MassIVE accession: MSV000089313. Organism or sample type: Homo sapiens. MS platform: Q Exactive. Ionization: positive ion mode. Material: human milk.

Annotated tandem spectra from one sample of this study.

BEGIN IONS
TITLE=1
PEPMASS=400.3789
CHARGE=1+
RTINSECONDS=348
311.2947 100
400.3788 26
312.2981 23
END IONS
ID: Composition C24H50NO3+; not identified further.
Structure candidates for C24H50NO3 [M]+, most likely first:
2-hydroxyethyl-dimethyl-(2-octadecanoyloxyethyl)azanium, CCCCCCCCCCCCCCCCCC(=O)OCC[N+](C)(C)CCO (42%)
not listed (58%)
Fragment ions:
311.2947 = C20H39O2+
400.3788 = precursor

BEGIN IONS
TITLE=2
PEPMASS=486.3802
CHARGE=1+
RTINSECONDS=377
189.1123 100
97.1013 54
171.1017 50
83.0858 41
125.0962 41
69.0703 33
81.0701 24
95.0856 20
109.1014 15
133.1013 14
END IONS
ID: Likely formula C27H48O6 ([M+NH4]+, ion C27H52NO6+).
Fragment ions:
69.0703 = C5H9+
81.0701 = C6H9+
83.0858 = C6H11+
95.0856 = C7H11+
97.1013 = C7H13+
109.1014 = C8H13+
125.0962 = C8H13O+
133.1013 = C10H13+
171.1017 = C9H15O3+
189.1123 = C9H17O4+

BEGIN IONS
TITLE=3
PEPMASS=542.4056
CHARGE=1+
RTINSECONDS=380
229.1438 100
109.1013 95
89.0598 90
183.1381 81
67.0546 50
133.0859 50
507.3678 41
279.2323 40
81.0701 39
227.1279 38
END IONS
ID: Likely formula C30H52O7 ([M+NH4]+, ion C30H56NO7+).
Fragment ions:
67.0546 = C5H7+
81.0701 = C6H9+
109.1013 = C8H13+
183.1381 = C11H19O2+
227.1279 = C12H19O4+
229.1438 = C12H21O4+
279.2323 = C18H31O2+
507.3678 = C30H51O6+

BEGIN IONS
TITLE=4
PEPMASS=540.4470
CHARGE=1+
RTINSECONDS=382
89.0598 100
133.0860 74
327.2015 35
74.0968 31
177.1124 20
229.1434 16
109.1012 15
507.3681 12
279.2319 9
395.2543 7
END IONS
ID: Composition C28H62NO8+; not identified further.
Fragment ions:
109.1012 = C8H13+
229.1434 = C12H21O4+
279.2319 = C18H31O2+
327.2015 = C14H31O8+

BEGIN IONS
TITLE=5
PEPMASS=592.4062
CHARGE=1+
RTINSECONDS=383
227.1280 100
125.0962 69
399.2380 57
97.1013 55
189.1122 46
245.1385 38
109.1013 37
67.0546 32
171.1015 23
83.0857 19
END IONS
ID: Likely formula C30H54O10 ([M+NH4]+, ion C30H58NO10+).
Fragment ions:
67.0546 = C5H7+
83.0857 = C6H11+
97.1013 = C7H13+
109.1013 = C8H13+
125.0962 = C8H13O+
171.1015 = C9H15O3+
189.1122 = C9H17O4+
227.1280 = C12H19O4+
245.1385 = C12H21O5+

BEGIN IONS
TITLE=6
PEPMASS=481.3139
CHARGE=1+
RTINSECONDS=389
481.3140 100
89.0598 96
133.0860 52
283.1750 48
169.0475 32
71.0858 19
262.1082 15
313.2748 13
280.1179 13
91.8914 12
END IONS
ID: Likely formula C25H46O7 ([M+Na]+, ion C25H46NaO7+). This ion alone may not settle the call.
Fragment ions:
71.0858 = C5H11+
169.0475 = C6H10NaO4+
283.1750 = C12H27O7+
313.2748 = C19H37O3+
481.3140 = precursor

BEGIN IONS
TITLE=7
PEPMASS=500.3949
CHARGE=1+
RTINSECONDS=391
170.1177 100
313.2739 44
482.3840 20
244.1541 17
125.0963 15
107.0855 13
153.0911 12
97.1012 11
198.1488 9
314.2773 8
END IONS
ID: Likely formula C28H53NO6 ([M+H]+, ion C28H54NO6+).
Fragment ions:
97.1012 = C7H13+
107.0855 = C8H11+
125.0963 = C8H13O+
153.0911 = C9H13O2+
170.1177 = C9H16NO2+
198.1488 = C11H20NO2+
244.1541 = C12H22NO4+
313.2739 = C19H37O3+
482.3840 = C28H52NO5+

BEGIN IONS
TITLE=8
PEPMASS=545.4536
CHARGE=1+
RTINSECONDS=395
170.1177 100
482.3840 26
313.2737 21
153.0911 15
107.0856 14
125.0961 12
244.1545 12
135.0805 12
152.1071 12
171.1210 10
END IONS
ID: Likely formula C30H57NO6 ([M+NH4]+, ion C30H61N2O6+).
Structure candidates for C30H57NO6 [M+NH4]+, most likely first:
CCCCCCCCCCCCCCCCCC(=O)OC(CO)COC(=O)CCCCCCCC(N)=O (in silico) (9%)
CCCCCCCCCCCCCCCCCC(=O)OCC(CO)OC(=O)CCCCCCCC(N)=O (in silico) (6%)
not listed (85%)
Fragment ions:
107.0856 = C8H11+
125.0961 = C8H13O+
135.0805 = C9H11O+
152.1071 = C9H14NO+
153.0911 = C9H13O2+
170.1177 = C9H16NO2+
244.1545 = C12H22NO4+
313.2737 = C19H37O3+
482.3840 = C28H52NO5+

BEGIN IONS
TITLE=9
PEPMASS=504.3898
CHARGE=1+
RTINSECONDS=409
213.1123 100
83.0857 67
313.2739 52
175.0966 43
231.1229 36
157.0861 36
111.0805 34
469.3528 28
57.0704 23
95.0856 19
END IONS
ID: Likely formula C27H50O7 ([M+NH4]+, ion C27H54NO7+).
Fragment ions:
57.0704 = C4H9+
83.0857 = C6H11+
95.0856 = C7H11+
111.0805 = C7H11O+
157.0861 = C8H13O3+
175.0966 = C8H15O4+
213.1123 = C11H17O4+
231.1229 = C11H19O5+
313.2739 = C19H37O3+
469.3528 = C27H49O6+

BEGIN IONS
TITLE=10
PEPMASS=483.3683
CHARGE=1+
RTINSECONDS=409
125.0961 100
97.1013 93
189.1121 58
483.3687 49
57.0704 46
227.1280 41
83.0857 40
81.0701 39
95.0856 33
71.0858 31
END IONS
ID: Composition C28H51O6+; not identified further. This ion alone may not settle the call.
Fragment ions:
57.0704 = C4H9+
71.0858 = C5H11+
81.0701 = C6H9+
83.0857 = C6H11+
95.0856 = C7H11+
97.1013 = C7H13+
125.0961 = C8H13O+
189.1121 = C9H17O4+
227.1280 = C12H19O4+
483.3687 = precursor

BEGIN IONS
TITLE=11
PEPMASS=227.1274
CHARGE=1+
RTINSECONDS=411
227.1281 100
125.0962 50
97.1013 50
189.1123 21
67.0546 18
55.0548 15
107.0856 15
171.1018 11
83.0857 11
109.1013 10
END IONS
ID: Composition C12H19O4+; not identified further.
Fragment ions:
55.0548 = C4H7+
67.0546 = C5H7+
83.0857 = C6H11+
97.1013 = C7H13+
107.0856 = C8H11+
109.1013 = C8H13+
125.0962 = C8H13O+
171.1018 = C9H15O3+
189.1123 = C9H17O4+
227.1281 = precursor

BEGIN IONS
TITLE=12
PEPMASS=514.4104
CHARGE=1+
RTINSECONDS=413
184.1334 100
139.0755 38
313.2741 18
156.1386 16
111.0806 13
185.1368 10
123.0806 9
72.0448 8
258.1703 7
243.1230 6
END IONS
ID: Likely formula C29H55NO6 ([M+H]+, ion C29H56NO6+).
Fragment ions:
72.0448 = C3H6NO+
111.0806 = C7H11O+
123.0806 = C8H11O+
139.0755 = C8H11O2+
156.1386 = C9H18NO+
184.1334 = C10H18NO2+
243.1230 = C12H19O5+
258.1703 = C13H24NO4+
313.2741 = C19H37O3+

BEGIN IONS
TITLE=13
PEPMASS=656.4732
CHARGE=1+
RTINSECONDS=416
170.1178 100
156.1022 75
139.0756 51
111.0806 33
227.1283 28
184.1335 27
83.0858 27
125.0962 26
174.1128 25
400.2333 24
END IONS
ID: Likely formula C36H65NO9 ([M+H]+, ion C36H66NO9+). Likely class: Glycerolipids.
Fragment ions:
83.0858 = C6H11+
111.0806 = C7H11O+
125.0962 = C8H13O+
139.0756 = C8H11O2+
156.1022 = C8H14NO2+
170.1178 = C9H16NO2+
174.1128 = C8H16NO3+
184.1335 = C10H18NO2+
227.1283 = C12H19O4+
400.2333 = C20H34NO7+

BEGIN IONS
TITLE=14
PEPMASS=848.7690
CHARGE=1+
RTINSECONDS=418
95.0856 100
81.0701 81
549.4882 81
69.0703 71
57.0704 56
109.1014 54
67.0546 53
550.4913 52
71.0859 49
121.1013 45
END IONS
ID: Likely formula C53H98O6 ([M+NH4]+, ion C53H102NO6+).
Fragment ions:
57.0704 = C4H9+
67.0546 = C5H7+
69.0703 = C5H9+
71.0859 = C5H11+
81.0701 = C6H9+
95.0856 = C7H11+
109.1014 = C8H13+
121.1013 = C9H13+
549.4882 = C35H65O4+

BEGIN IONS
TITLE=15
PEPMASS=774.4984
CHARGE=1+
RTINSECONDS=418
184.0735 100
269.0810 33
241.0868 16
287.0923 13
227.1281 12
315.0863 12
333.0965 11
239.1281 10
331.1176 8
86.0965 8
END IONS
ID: No annotation.

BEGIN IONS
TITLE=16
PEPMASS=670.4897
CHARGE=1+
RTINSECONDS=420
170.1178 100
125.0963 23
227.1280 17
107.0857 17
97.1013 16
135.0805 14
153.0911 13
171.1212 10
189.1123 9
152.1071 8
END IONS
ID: Likely formula C37H67NO9 ([M+H]+, ion C37H68NO9+). Likely class: Glycerolipids.
Fragment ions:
97.1013 = C7H13+
107.0857 = C8H11+
125.0963 = C8H13O+
135.0805 = C9H11O+
152.1071 = C9H14NO+
153.0911 = C9H13O2+
170.1178 = C9H16NO2+
189.1123 = C9H17O4+
227.1280 = C12H19O4+

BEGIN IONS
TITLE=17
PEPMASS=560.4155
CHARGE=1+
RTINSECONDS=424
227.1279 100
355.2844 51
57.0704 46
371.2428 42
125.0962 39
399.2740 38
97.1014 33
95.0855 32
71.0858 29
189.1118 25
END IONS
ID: Composition C30H58NO8+; not identified further.
Fragment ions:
57.0704 = C4H9+
71.0858 = C5H11+
95.0855 = C7H11+
97.1014 = C7H13+
125.0962 = C8H13O+
189.1118 = C9H17O4+
227.1279 = C12H19O4+
355.2844 = C21H39O4+
371.2428 = C20H35O6+
399.2740 = C22H39O6+

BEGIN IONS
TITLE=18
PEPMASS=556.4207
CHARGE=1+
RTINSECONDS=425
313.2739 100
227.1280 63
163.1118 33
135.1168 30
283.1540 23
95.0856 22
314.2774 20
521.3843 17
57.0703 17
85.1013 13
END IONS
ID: Likely formula C31H54O7 ([M+NH4]+, ion C31H58NO7+). Likely class: Glycerolipids.
Fragment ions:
57.0703 = C4H9+
85.1013 = C6H13+
95.0856 = C7H11+
135.1168 = C10H15+
163.1118 = C11H15O+
227.1280 = C12H19O4+
283.1540 = C15H23O5+
313.2739 = C19H37O3+
521.3843 = C31H53O6+

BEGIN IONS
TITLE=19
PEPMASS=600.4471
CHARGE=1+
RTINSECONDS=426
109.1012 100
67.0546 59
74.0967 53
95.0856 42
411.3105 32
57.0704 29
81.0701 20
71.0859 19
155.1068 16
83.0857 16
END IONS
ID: Composition C33H62NO8+; not identified further.
Fragment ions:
57.0704 = C4H9+
67.0546 = C5H7+
71.0859 = C5H11+
81.0701 = C6H9+
83.0857 = C6H11+
95.0856 = C7H11+
109.1012 = C8H13+
155.1068 = C9H15O2+
411.3105 = C24H43O5+

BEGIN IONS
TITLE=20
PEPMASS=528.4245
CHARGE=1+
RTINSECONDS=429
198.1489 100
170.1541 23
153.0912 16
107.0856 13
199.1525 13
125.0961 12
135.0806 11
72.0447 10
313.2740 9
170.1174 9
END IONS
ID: Likely formula C30H57NO6 ([M+H]+, ion C30H58NO6+).
Fragment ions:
72.0447 = C3H6NO+
107.0856 = C8H11+
125.0961 = C8H13O+
135.0806 = C9H11O+
153.0912 = C9H13O2+
170.1174 = C9H16NO2+
170.1541 = C10H20NO+
198.1489 = C11H20NO2+
313.2740 = C19H37O3+
